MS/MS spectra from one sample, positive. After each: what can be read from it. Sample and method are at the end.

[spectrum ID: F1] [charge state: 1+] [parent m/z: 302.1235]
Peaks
(57.0343,7) <C3H5O+>
(65.0397,4)
(67.0550,7) <C5H7+>
(69.0343,13) <C4H5O+>
(70.0661,17) <C4H8N+>
(72.0814,4)
(73.0294,4)
(81.0343,8) <C5H5O+>
(81.0706,9) <C6H9+>
(85.0291,100) <C4H5O2+>
(86.0970,15) <C5H12N+>
(95.0495,6) <C6H7O+>
(97.0290,40) <C5H5O2+>
(103.0394,5) <C4H7O3+>
(108.0811,12) <C7H10N+>
(109.0286,11) <C6H5O2+>
(112.0761,11) <C6H10NO+>
(122.0603,13) <C7H8NO+>
(125.0601,7) <C7H9O2+>
(126.0552,10) <C6H8NO2+>
(126.0915,6) <C7H12NO+>
(127.0392,15) <C6H7O3+>
(132.1019,7) <C6H14NO2+>
(136.0758,19) <C8H10NO+>
(140.0706,51) <C7H10NO2+>
(143.1178,8)
(145.0496,16) <C6H9O4+>
(152.0706,23) <C8H10NO2+>
(154.0864,8) <C8H12NO2+>
(164.0710,26) <C9H10NO2+>
(178.0865,23) <C10H12NO2+>
(182.0814,96) <C9H12NO3+>
(189.1242,5)
(206.0816,40) <C11H12NO3+>
(248.0924,10) <C13H14NO4+>
Call: C13H20NO7+; most likely C13H19NO7 as [M+H]+. No structure assigned. Energy setting: 27.5.
Possible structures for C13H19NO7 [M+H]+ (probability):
  CCC1=C(C)C(=O)N(C2OC(CO)C(O)C(O)C2O)C1=O 0.35
  other 0.65

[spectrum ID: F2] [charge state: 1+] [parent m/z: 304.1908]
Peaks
(56.9656,5)
(69.0707,5) <C5H9+>
(88.0763,5) <C4H10NO+>
(110.0367,6)
(125.0600,10) <C7H9O2+>
(137.0471,5)
(152.0707,100) <C8H10NO2+>
(304.1936,4) <C18H26NO3+ (precursor)>
Call: Composition C18H26NO3+; not identified further. Energy setting: 27.5.

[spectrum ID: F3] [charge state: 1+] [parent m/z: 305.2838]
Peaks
(55.0551,36) <C4H7+>
(57.0708,27) <C4H9+>
(67.0551,47) <C5H7+>
(69.0707,49) <C5H9+>
(71.0864,15) <C5H11+>
(79.0549,44) <C6H7+>
(81.0706,100) <C6H9+>
(83.0863,28) <C6H11+>
(91.0548,29) <C7H7+>
(93.0705,73) <C7H9+>
(95.0861,92) <C7H11+>
(97.0653,11) <C6H9O+>
(97.1018,17) <C7H13+>
(105.0704,38) <C8H9+>
(107.0860,59) <C8H11+>
(109.1016,52) <C8H13+>
(111.1172,8) <C8H15+>
(119.0859,40) <C9H11+>
(121.1014,47) <C9H13+>
(123.0804,15) <C8H11O+>
(123.1171,27) <C9H15+>
(133.1013,32) <C10H13+>
(135.1170,50) <C10H15+>
(137.1327,13) <C10H17+>
(147.1170,34) <C11H15+>
(149.1327,29) <C11H17+>
(161.1326,26) <C12H17+>
(163.1487,17) <C12H19+>
(175.1483,18) <C13H19+>
(177.1641,8) <C13H21+>
(189.1637,11) <C14H21+>
(203.1796,11) <C15H23+>
(217.1945,9)
(231.2111,12) <C17H27+>
(287.2733,51) <C21H35+>
(305.2836,73) <C21H37O+ (precursor)>
Call: Composition C21H37O+; not identified further. Energy setting: 27.5.

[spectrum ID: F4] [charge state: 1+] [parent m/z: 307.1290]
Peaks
(55.0187,2) <C3H3O+>
(79.0548,1) <C6H7+>
(91.0545,1) <C7H7+>
(93.0703,1) <C7H9+>
(107.0858,1) <C8H11+>
(122.0603,2) <C7H8NO+>
(135.0805,2) <C9H11O+>
(140.0708,2) <C7H10NO2+>
(160.0760,2) <C10H10NO+>
(168.0658,2) <C8H10NO3+>
(174.0910,3) <C11H12NO+>
(177.1026,1) <C10H13N2O+>
(178.0864,14) <C10H12NO2+>
(184.0763,2) <C12H10NO+>
(187.0868,1) <C11H11N2O+>
(188.0708,4) <C11H10NO2+>
(198.0915,1) <C13H12NO+>
(201.1041,3)
(202.0866,5) <C12H12NO2+>
(205.0973,4) <C11H13N2O2+>
(206.0816,2) <C11H12NO3+>
(216.1036,2)
(219.1126,6) <C12H15N2O2+>
(220.0972,2) <C12H14NO3+>
(226.0858,2) <C14H12NO2+>
(229.0984,4) <C13H13N2O2+>
(230.0808,4) <C13H12NO3+>
(243.1129,1) <C14H15N2O2+>
(244.0973,4) <C14H14NO3+>
(247.1082,13) <C13H15N2O3+>
(262.1077,1) <C14H16NO4+>
(265.1184,14) <C13H17N2O4+>
(271.1070,1)
(272.0933,2) <C15H14NO4+>
(289.1183,14) <C15H17N2O4+>
(307.1288,100) <C15H19N2O5+ (precursor)>
Call: Composition C15H19N2O5+; not identified further. Energy setting: 27.5.

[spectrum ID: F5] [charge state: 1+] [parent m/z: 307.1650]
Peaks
(81.0706,4)
(124.0759,7) <C7H10NO+>
(126.0916,5) <C7H12NO+>
(136.0758,58) <C8H10NO+>
(138.0914,56) <C8H12NO+>
(152.0707,16) <C8H10NO2+>
(164.0707,100) <C9H10NO2+>
(170.0812,5) <C8H12NO3+>
(182.0814,22) <C9H12NO3+>
(289.1545,4) <C16H21N2O3+>
Call: Ion formula probably C16H23N2O4+. Energy setting: 27.5.

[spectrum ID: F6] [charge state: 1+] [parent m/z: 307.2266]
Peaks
(55.0188,11) <C3H3O+>
(55.0551,26) <C4H7+>
(67.0551,43) <C5H7+>
(69.0344,12) <C4H5O+>
(69.0707,23) <C5H9+>
(71.0499,9) <C4H7O+>
(79.0549,36) <C6H7+>
(81.0706,62) <C6H9+>
(83.0498,24) <C5H7O+>
(83.0861,18) <C6H11+>
(91.0547,20) <C7H7+>
(93.0705,37) <C7H9+>
(95.0498,21) <C6H7O+>
(95.0861,66) <C7H11+>
(97.0289,49) <C5H5O2+>
(97.1018,9) <C7H13+>
(105.0704,21) <C8H9+>
(107.0497,22) <C7H7O+>
(107.0860,27) <C8H11+>
(109.0286,13) <C6H5O2+>
(109.1016,26) <C8H13+>
(111.0445,45) <C6H7O2+>
(117.0701,9) <C9H9+>
(119.0858,17) <C9H11+>
(121.1015,23) <C9H13+>
(123.1171,9) <C9H15+>
(131.0857,13) <C10H11+>
(133.1014,15) <C10H13+>
(135.1170,16) <C10H15+>
(145.1013,11) <C11H13+>
(147.1169,12) <C11H15+>
(161.1317,9)
(261.2219,13) <C18H29O+>
(279.2324,30) <C18H31O2+>
(289.2167,18) <C19H29O2+>
(307.2267,100) <C19H31O3+ (precursor)>
Call: Composition C19H31O3+; not identified further. Energy setting: 27.5.

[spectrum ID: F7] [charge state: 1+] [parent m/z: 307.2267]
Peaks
(55.0552,14) <C4H7+>
(67.0551,24) <C5H7+>
(69.0707,13) <C5H9+>
(71.0499,8) <C4H7O+>
(79.0550,22) <C6H7+>
(81.0705,28) <C6H9+>
(83.0861,7) <C6H11+>
(91.0548,35) <C7H7+>
(93.0704,32) <C7H9+>
(95.0860,21) <C7H11+>
(97.0653,10) <C6H9O+>
(105.0702,37) <C8H9+>
(107.0859,21) <C8H11+>
(109.0651,19) <C7H9O+>
(109.1017,12) <C8H13+>
(117.0703,9) <C9H9+>
(119.0858,30) <C9H11+>
(121.1013,13) <C9H13+>
(123.0807,10) <C8H11O+>
(131.0855,15) <C10H11+>
(133.1013,22) <C10H13+>
(135.0806,8) <C9H11O+>
(135.1169,8) <C10H15+>
(137.0961,11) <C9H13O+>
(145.1012,10) <C11H13+>
(147.1168,16) <C11H15+>
(149.0959,8) <C10H13O+>
(151.1116,18) <C10H15O+>
(159.1169,9) <C12H15+>
(163.1120,10) <C11H15O+>
(165.1278,9) <C11H17O+>
(229.1952,7) <C17H25+>
(239.1794,9) <C18H23+>
(257.1903,12) <C18H25O+>
(275.2006,49) <C18H27O2+>
(307.2263,100) <C19H31O3+ (precursor)>
Call: Composition C19H31O3+; not identified further. Energy setting: 27.5.
Possible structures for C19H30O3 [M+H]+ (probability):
  CCC=CCC1C(=O)C=CC1CCCCCCCC(=O)OC 0.10
  other 0.90

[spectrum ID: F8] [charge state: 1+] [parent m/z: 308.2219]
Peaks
(122.0365,7)
(137.0597,100) <C8H9O2+>
Call: Putatively Dihydrocapsaicin (C18H29NO3, [M+H]+): COc1cc(CNC(=O)CCCCCCC(C)C)ccc1O Could also be n-vanillyldecanamide (CCCCCCCCCC(=O)NCc1ccc(O)c(OC)c1). (Phenols). Energy setting: 27.5.

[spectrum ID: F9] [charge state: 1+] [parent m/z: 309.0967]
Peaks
(73.0291,5) <C3H5O2+>
(85.0289,4) <C4H5O2+>
(103.0394,6) <C4H7O3+>
(103.0546,4) <C8H7+>
(115.0546,7) <C9H7+>
(131.0494,8) <C9H7O+>
(137.0597,4) <C8H9O2+>
(143.0493,9) <C10H7O+>
(147.0439,6) <C9H7O2+>
(149.0598,25) <C9H9O2+>
(157.0647,5) <C11H9O+>
(160.0527,5)
(161.0600,10) <C10H9O2+>
(171.0440,5) <C11H7O2+>
(175.0391,10) <C10H7O3+>
(175.0754,19) <C11H11O2+>
(176.0469,4)
(177.0547,100) <C10H9O3+>
(185.0596,4)
(189.0545,6) <C11H9O3+>
(191.0704,12) <C11H11O3+>
(193.0494,4)
(201.0545,4)
(203.0704,19) <C12H11O3+>
(207.0652,42) <C11H11O4+>
(213.0547,4)
(217.0857,4) <C13H13O3+>
(219.0652,10) <C12H11O4+>
(227.0703,7) <C14H11O3+>
(231.0650,12) <C13H11O4+>
(245.0806,11) <C14H13O4+>
(249.0758,8) <C13H13O5+>
(263.0916,4) <C14H15O5+>
(273.0752,9)
(291.0877,5) <C15H15O6+>
(309.0967,17) <C15H17O7+ (precursor)>
Call: Composition C15H17O7+; not identified further. Energy setting: 27.5.

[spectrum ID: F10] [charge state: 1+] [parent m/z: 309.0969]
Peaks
(73.0292,6) <C3H5O2+>
(85.0291,9) <C4H5O2+>
(115.0545,7) <C9H7+>
(131.0489,9) <C9H7O+>
(143.0493,11) <C10H7O+>
(147.0440,11) <C9H7O2+>
(149.0599,24) <C9H9O2+>
(153.0544,11) <C8H9O3+>
(160.0519,9)
(161.0597,15) <C10H9O2+>
(162.0312,6)
(171.0440,11) <C11H7O2+>
(175.0398,9) <C10H7O3+>
(175.0751,21) <C11H11O2+>
(177.0547,100) <C10H9O3+>
(189.0542,8) <C11H9O3+>
(191.0705,15) <C11H11O3+>
(195.0651,7) <C10H11O4+>
(203.0700,24) <C12H11O3+>
(203.1184,6)
(207.0652,42) <C11H11O4+>
(209.1076,7)
(219.0654,9) <C12H11O4+>
(221.0818,6) <C12H13O4+>
(227.0685,11)
(231.0651,14) <C13H11O4+>
(231.1125,10)
(245.0812,14) <C14H13O4+>
(249.0761,10) <C13H13O5+>
(249.1229,15)
(260.1157,12)
(273.0769,12) <C15H13O5+>
(273.1234,18)
(291.0874,9) <C15H15O6+>
(291.1347,21)
(309.0970,21) <C15H17O7+ (precursor)>
Call: Composition C15H17O7+; not identified further. Energy setting: 27.5.

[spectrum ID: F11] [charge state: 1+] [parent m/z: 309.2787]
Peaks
(55.0551,21) <C4H7+>
(57.0344,7) <C3H5O+>
(57.0708,9) <C4H9+>
(67.0550,19) <C5H7+>
(69.0707,100) <C5H9+>
(71.0500,8) <C4H7O+>
(79.0550,9) <C6H7+>
(81.0706,44) <C6H9+>
(83.0499,4)
(83.0863,12) <C6H11+>
(85.0290,26) <C4H5O2+>
(85.0654,6) <C5H9O+>
(91.0549,5) <C7H7+>
(93.0705,19) <C7H9+>
(95.0860,43) <C7H11+>
(97.0655,7) <C6H9O+>
(97.1018,7) <C7H13+>
(105.0704,9) <C8H9+>
(107.0860,15) <C8H11+>
(109.1016,21) <C8H13+>
(111.0810,10) <C7H11O+>
(111.1173,24) <C8H15+>
(119.0858,5) <C9H11+>
(121.1015,12) <C9H13+>
(123.1171,18) <C9H15+>
(129.0547,4)
(133.1011,5) <C10H13+>
(135.1167,7) <C10H15+>
(137.1327,4) <C10H17+>
(139.1119,16) <C9H15O+>
(147.1170,5) <C11H15+>
(149.1324,10) <C11H17+>
(153.1275,8) <C10H17O+>
(163.1482,4) <C12H19+>
(291.2667,7)
(309.2789,24) <C20H37O2+ (precursor)>
Call: Composition C20H37O2+; not identified further. Likely class: Fatty Acyls. Energy setting: 27.5.

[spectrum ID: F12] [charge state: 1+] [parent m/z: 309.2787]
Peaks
(55.0551,46) <C4H7+>
(57.0707,19) <C4H9+>
(67.0550,45) <C5H7+>
(69.0343,12) <C4H5O+>
(69.0706,83) <C5H9+>
(71.0499,8) <C4H7O+>
(71.0863,6) <C5H11+>
(79.0549,19) <C6H7+>
(81.0705,100) <C6H9+>
(83.0861,55) <C6H11+>
(85.0654,17) <C5H9O+>
(91.0547,13) <C7H7+>
(93.0703,43) <C7H9+>
(95.0860,75) <C7H11+>
(97.0652,7) <C6H9O+>
(97.1016,17) <C7H13+>
(99.0809,7) <C6H11O+>
(105.0701,14) <C8H9+>
(107.0859,41) <C8H11+>
(109.1015,69) <C8H13+>
(111.0806,17) <C7H11O+>
(119.0856,9) <C9H11+>
(121.1014,24) <C9H13+>
(123.1170,37) <C9H15+>
(125.0964,10) <C8H13O+>
(133.1012,9) <C10H13+>
(135.1169,17) <C10H15+>
(137.1323,7) <C10H17+>
(147.1165,7) <C11H15+>
(149.1325,23) <C11H17+>
(161.1324,6) <C12H17+>
(163.1479,9) <C12H19+>
(171.1376,8) <C10H19O2+>
(177.1633,7) <C13H21+>
(291.2684,21) <C20H35O+>
(309.2785,62) <C20H37O2+ (precursor)>
Call: Composition C20H37O2+; not identified further. Likely class: Fatty Acyls. Energy setting: 27.5.

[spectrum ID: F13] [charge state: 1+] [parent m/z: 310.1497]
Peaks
(56.9656,11)
(57.0344,8) <C3H5O+>
(67.0549,7) <C5H7+>
(69.0342,17) <C4H5O+>
(69.0706,7) <C5H9+>
(70.0659,6)
(71.0497,8) <C4H7O+>
(73.0291,7) <C3H5O2+>
(81.0342,9) <C5H5O+>
(83.0496,5) <C5H7O+>
(85.0290,31) <C4H5O2+>
(85.0655,100) <C5H9O+>
(91.0550,7) <C7H7+>
(97.0291,11) <C5H5O2+>
(98.9756,23)
(107.0492,20) <C7H7O+>
(110.0606,9)
(111.0447,5) <C6H7O2+>
(113.0601,98) <C6H9O2+>
(116.9863,7)
(120.0813,6)
(127.0390,14) <C6H7O3+>
(128.9858,11)
(131.0704,70) <C6H11O3+>
(140.0704,5)
(145.0500,5) <C6H9O4+>
(149.0597,5) <C9H9O2+>
(150.0549,8) <C8H8NO2+>
(158.9959,7)
(177.0073,5)
(177.0549,6) <C10H9O3+>
(178.0584,6)
(189.0074,5)
(209.1984,5)
(219.0182,6)
(237.0282,7)
Call: C12H24NO8+; most likely C12H20O8 as [M+NH4]+. No structure assigned. Energy setting: 27.5.
Possible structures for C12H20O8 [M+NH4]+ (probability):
  CC(=O)CCCC(=O)OC1OC(CO)C(O)C(O)C1O (in silico) 0.13
  CC(=CCCOC1OC(CO)C(O)C(O)C1O)C(=O)O 0.04
  (3,4,5,6-tetrahydroxyoxan-2-yl)methyl 5-oxohexanoate, CC(=O)CCCC(=O)OCC1OC(O)C(O)C(O)C1O 0.03
  other 0.80

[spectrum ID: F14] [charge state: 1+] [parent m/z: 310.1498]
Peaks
(57.0708,4) <C4H9+>
(61.0292,3)
(67.0551,10) <C5H7+>
(69.0343,8) <C4H5O+>
(71.0500,39) <C4H7O+>
(85.0291,24) <C4H5O2+>
(85.0656,3)
(95.0499,10) <C6H7O+>
(97.0288,6) <C5H5O2+>
(98.9757,4)
(113.0601,100) <C6H9O2+>
(127.0393,6) <C6H7O3+>
(131.0705,42) <C6H11O3+>
(145.0497,5) <C6H9O4+>
Call: C12H24NO8+; most likely C12H20O8 as [M+NH4]+. No structure assigned. Energy setting: 27.5.

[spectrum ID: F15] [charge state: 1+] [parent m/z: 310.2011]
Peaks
(55.0551,11) <C4H7+>
(67.0551,6) <C5H7+>
(69.0706,3)
(72.0816,100) <C4H10N+>
(79.0549,7) <C6H7+>
(81.0705,12) <C6H9+>
(83.0499,5) <C5H7O+>
(91.0549,12) <C7H7+>
(93.0705,15) <C7H9+>
(95.0861,3)
(105.0703,18) <C8H9+>
(107.0860,5) <C8H11+>
(109.0652,12) <C7H9O+>
(109.1014,3)
(114.0914,5) <C6H12NO+>
(118.0866,40) <C5H12NO2+>
(119.0858,5) <C9H11+>
(131.0858,4) <C10H11+>
(133.1013,23) <C10H13+>
(147.1169,16) <C11H15+>
(151.0759,4) <C9H11O2+>
(151.1118,53) <C10H15O+>
(175.1119,5) <C12H15O+>
(193.1222,5) <C12H17O2+>
(246.1842,7)
(264.1959,28) <C16H26NO2+>
(292.1910,7) <C17H26NO3+>
(310.2015,19) <C17H28NO4+ (precursor)>
Call: C17H28NO4+; most likely C17H27NO4 as [M+H]+. No structure assigned. Likely class: Carboxylic acids and derivatives. Energy setting: 27.5.
Possible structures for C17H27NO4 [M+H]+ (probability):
  CCC=CCC1C(=O)CCC1CC(=O)NC(C(=O)O)C(C)C (in silico) 0.14
  other 0.86

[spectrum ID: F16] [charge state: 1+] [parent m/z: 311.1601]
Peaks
(110.0605,100) <C6H8NO+>
(140.0707,27) <C7H10NO2+>
(154.0861,3)
(275.1391,4) <C15H19N2O3+>
(293.1495,14) <C15H21N2O4+>
(311.1600,7) <C15H23N2O5+ (precursor)>
Call: Composition C15H23N2O5+; not identified further. Energy setting: 27.5.

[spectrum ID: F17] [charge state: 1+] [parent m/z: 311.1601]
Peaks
(110.0604,100) <C6H8NO+>
(140.0706,28) <C7H10NO2+>
(275.1389,3)
(293.1496,10) <C15H21N2O4+>
(311.1601,14) <C15H23N2O5+ (precursor)>
Call: Composition C15H23N2O5+; not identified further. Energy setting: 27.5.

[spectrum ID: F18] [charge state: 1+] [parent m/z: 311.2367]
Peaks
(55.0551,50) <C4H7+>
(57.0343,19) <C3H5O+>
(57.0707,39) <C4H9+>
(67.0550,47) <C5H7+>
(69.0707,97) <C5H9+>
(79.0549,24) <C6H7+>
(81.0707,55) <C6H9+>
(83.0861,43) <C6H11+>
(91.0548,52) <C7H7+>
(93.0705,94) <C7H9+>
(95.0498,51) <C6H7O+>
(95.0861,100) <C7H11+>
(97.0653,28) <C6H9O+>
(97.1017,30) <C7H13+>
(105.0702,62) <C8H9+>
(107.0859,66) <C8H11+>
(109.0653,18) <C7H9O+>
(109.1016,43) <C8H13+>
(119.0859,81) <C9H11+>
(121.0650,19) <C8H9O+>
(121.1014,52) <C9H13+>
(131.0856,24) <C10H11+>
(133.1014,37) <C10H13+>
(135.0443,28)
(135.0810,18) <C9H11O+>
(135.1170,33) <C10H15+>
(143.0859,18) <C11H11+>
(145.1014,43) <C11H13+>
(147.1170,31) <C11H15+>
(157.1013,30) <C12H13+>
(159.1172,54) <C12H15+>
(161.0960,32) <C11H13O+>
(173.1329,18) <C13H17+>
(177.1637,19) <C13H21+>
(209.1167,47)
(237.1118,32)
Call: Composition C22H31O+; not identified further. Energy setting: 27.5.
Possible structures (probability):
  Desogestrel, C#CC1(O)CCC2C3CCC4=CCCCC4C3C(=C)CC21CC as [M+H]+ 0.07
  CC(C=CC=C(C)C1=CC2=C(C)CCCC2(C)CCC1)=CC=O as [M+H]+ 0.07
  CC(C=CC=C(C)C1=CC2=C(CCC1)CCCC2(C)C)=CC=O as [M+H]+ 0.06
  CC12Cc3cocc3CC1CCC1C2CCC2(C)C1CCC2(C)O as [M+H-H2O]+ 0.04
  other 0.76

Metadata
Study organism: Ilex latifolia
MS platform: Q Exactive
Study: Reference metabolome of Ilex latifolia, several tissues, redundant spectra removed
